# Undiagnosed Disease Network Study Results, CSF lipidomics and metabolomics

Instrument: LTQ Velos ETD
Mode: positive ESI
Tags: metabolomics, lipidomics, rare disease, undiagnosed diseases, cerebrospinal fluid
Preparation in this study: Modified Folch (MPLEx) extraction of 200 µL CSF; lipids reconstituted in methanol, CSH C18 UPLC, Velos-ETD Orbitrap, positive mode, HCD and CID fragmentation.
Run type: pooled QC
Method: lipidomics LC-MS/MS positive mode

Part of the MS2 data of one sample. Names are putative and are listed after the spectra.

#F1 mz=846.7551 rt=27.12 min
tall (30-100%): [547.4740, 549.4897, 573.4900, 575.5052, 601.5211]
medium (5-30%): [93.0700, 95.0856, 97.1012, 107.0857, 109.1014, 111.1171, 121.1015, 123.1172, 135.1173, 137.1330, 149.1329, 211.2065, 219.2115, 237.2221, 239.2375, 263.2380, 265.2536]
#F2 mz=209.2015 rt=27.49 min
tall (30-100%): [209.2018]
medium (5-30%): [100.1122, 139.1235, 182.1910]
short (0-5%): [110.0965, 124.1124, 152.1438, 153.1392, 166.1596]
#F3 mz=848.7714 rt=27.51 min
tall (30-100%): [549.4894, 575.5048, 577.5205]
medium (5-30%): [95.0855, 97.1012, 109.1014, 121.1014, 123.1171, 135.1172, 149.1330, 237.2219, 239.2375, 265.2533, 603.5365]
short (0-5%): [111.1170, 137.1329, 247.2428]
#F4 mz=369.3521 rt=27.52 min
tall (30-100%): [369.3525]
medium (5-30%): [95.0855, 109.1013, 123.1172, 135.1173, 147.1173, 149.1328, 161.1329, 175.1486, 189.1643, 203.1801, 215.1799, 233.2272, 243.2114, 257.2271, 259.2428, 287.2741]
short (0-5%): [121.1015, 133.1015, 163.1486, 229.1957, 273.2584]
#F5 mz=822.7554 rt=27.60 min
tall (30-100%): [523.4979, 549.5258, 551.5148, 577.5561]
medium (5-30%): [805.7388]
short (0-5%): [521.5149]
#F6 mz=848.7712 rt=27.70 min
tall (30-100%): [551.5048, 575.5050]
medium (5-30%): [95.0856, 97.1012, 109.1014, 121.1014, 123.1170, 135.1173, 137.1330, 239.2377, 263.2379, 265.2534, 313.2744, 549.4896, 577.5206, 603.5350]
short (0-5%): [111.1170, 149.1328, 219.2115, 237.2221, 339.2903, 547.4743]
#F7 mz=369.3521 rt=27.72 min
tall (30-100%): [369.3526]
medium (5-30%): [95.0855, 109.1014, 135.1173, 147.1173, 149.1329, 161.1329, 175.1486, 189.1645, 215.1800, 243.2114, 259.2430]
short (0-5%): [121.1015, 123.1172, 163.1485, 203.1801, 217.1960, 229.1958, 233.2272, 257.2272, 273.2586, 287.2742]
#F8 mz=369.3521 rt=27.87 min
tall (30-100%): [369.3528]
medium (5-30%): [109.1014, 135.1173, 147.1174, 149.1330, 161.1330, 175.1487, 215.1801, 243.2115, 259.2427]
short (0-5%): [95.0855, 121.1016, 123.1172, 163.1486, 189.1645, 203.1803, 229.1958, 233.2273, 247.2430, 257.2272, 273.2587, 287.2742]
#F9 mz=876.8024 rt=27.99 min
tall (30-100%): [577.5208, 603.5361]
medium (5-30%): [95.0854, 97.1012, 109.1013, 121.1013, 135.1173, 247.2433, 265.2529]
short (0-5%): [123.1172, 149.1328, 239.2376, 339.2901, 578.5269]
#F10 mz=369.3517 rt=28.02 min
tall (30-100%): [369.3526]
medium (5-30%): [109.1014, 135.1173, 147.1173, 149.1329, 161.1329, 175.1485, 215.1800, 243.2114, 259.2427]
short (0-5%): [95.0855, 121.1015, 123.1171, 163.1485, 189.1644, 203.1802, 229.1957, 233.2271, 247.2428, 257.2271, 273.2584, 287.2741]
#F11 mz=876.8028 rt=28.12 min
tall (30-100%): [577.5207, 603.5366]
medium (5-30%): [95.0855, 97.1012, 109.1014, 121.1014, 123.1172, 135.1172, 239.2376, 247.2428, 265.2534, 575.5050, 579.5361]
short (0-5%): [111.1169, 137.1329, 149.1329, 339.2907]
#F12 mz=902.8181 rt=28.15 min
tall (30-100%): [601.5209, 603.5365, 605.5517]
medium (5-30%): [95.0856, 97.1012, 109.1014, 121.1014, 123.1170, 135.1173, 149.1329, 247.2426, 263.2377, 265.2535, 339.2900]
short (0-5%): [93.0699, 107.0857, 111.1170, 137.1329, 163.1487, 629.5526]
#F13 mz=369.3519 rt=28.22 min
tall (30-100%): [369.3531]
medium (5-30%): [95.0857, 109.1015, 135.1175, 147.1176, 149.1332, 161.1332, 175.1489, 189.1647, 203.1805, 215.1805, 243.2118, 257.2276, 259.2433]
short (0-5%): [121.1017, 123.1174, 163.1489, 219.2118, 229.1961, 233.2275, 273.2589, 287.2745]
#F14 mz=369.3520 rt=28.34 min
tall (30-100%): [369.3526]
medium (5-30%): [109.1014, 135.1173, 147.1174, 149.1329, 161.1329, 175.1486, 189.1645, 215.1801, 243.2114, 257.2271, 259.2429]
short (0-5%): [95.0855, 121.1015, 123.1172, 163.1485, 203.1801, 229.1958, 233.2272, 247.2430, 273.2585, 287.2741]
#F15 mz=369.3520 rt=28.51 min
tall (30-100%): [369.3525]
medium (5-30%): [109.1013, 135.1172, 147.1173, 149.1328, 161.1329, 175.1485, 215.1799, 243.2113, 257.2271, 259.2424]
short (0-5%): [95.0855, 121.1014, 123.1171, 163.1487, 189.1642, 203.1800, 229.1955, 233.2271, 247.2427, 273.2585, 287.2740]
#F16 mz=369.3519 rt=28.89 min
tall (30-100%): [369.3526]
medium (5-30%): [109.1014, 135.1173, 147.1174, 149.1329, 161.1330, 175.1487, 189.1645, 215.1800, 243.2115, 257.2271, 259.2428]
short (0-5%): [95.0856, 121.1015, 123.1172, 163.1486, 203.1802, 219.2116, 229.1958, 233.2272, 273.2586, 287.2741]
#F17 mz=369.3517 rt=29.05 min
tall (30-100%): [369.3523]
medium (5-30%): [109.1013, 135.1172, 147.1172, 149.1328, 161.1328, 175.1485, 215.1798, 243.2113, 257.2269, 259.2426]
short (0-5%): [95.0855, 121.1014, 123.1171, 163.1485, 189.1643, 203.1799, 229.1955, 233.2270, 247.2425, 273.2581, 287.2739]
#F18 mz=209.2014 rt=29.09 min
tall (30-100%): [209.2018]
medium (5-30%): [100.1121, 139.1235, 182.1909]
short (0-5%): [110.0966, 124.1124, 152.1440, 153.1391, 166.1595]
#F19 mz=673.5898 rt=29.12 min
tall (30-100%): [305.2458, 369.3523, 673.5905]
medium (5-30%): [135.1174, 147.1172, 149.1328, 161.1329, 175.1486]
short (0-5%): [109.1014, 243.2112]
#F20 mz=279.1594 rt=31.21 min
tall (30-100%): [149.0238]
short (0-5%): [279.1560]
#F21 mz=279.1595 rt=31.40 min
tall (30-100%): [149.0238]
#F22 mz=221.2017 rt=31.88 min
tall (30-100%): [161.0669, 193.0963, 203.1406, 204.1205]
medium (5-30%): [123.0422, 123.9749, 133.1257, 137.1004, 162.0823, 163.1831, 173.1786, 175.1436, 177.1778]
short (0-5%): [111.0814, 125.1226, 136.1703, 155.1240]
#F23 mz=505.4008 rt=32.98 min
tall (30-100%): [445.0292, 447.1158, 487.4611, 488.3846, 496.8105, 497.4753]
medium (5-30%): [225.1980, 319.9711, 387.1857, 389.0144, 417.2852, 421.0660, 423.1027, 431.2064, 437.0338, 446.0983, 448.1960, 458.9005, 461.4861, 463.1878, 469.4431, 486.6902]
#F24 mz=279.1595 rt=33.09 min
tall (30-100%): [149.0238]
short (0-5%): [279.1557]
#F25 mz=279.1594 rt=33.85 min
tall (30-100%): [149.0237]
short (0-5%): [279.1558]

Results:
F1 (846.7551): triacylglycerol; TG 50:3; C53H96O6; [M+NH4]+.
F2 (209.2015): Assigned ions: 182.1910 C12H24N+, 153.1392 C9H17N2+, 152.1438 C10H18N+, 139.1235 C8H15N2+, 124.1124 C8H14N+, 100.1122 C6H14N+. Ion C13H25N2+, likely [M+H]+ of C13H24N2; structure open.
F3 (848.7714): Lipid: TG 50:2 (C53H98O6, [M+NH4]+).
F4 (369.3521): Ion formula C27H45+; adduct and structure open.
F5 (822.7554): Ion formula C51H100NO6+; adduct and structure open. Likely class: Glycerolipids.
F6 (848.7712): Lipid: TG 50:2 (C53H98O6, [M+NH4]+).
F7 (369.3521): Ion formula C27H45+; adduct and structure open. Likely class: Steroids and steroid derivatives.
F8 (369.3521): Ion formula C27H45+; adduct and structure open.
F9 (876.8024): Level 3: TG 52:2 | C55H102O6 | [M+NH4]+. Only the total of carbons and double bonds is known.
F10 (369.3517): Ion formula C27H45+; adduct and structure open.
F11 (876.8028): [M+NH4]+ of TG 52:2, C55H102O6 (rule-based lipid annotation). Sum composition; the individual chains are not resolved.
F12 (902.8181): [M+NH4]+ of TG 54:3, C57H104O6 (rule-based lipid annotation).
F13 (369.3519): Ion formula C27H45+; adduct and structure open.
F14 (369.3520): Ion formula C27H45+; adduct and structure open.
F15 (369.3520): Ion formula C27H45+; adduct and structure open.
F16 (369.3519): Ion formula C27H45+; adduct and structure open. Likely class: Steroids and steroid derivatives.
F17 (369.3517): Fragment formulas: 161.1328 C12H17+, 147.1172 C11H15+. Ion formula C27H45+; adduct and structure open.
F18 (209.2014): Ion C13H25N2+, likely [M+H]+ of C13H24N2; structure open.
F19 (673.5898): Ion C45H78NaO2+, likely [M+Na]+ of C45H78O2; structure open.
F20 (279.1594): Ion C16H23O4+, likely [M+H]+ of C16H22O4; structure open.
Possible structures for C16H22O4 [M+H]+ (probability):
- 0.35 Dibutyl phthalate, CCCCOC(=O)c1ccccc1C(=O)OCCCC
- 0.07 Diisobutyl phthalate, CC(C)COC(=O)c1ccccc1C(=O)OCC(C)C
- 0.06 Octyl hydrogen phthalate, CCCCCCCCOC(=O)c1ccccc1C(=O)O
- 0.52 something else
F21 (279.1595): Ion C16H23O4+, likely [M+H]+ of C16H22O4; structure open.
Possible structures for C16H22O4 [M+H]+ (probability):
- 0.30 Diisobutyl phthalate, CC(C)COC(=O)c1ccccc1C(=O)OCC(C)C
- 0.06 Dibutyl phthalate, CCCCOC(=O)c1ccccc1C(=O)OCCCC
- 0.05 Octyl hydrogen phthalate, CCCCCCCCOC(=O)c1ccccc1C(=O)O
- 0.59 something else
F22 (221.2017): Unknown.
F23 (505.4008): Unknown.
F24 (279.1595): Ion C16H23O4+, likely [M+H]+ of C16H22O4; structure open.
Possible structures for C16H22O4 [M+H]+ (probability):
- 0.35 Dibutyl phthalate, CCCCOC(=O)c1ccccc1C(=O)OCCCC
- 0.07 Diisobutyl phthalate, CC(C)COC(=O)c1ccccc1C(=O)OCC(C)C
- 0.06 Octyl hydrogen phthalate, CCCCCCCCOC(=O)c1ccccc1C(=O)O
- 0.52 something else
F25 (279.1594): Ion C16H23O4+, likely [M+H]+ of C16H22O4; structure open. Likely class: Benzene and substituted derivatives.
Possible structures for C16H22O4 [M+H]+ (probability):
- 0.35 Dibutyl phthalate, CCCCOC(=O)c1ccccc1C(=O)OCCCC
- 0.07 Diisobutyl phthalate, CC(C)COC(=O)c1ccccc1C(=O)OCC(C)C
- 0.06 Octyl hydrogen phthalate, CCCCCCCCOC(=O)c1ccccc1C(=O)O
- 0.52 something else
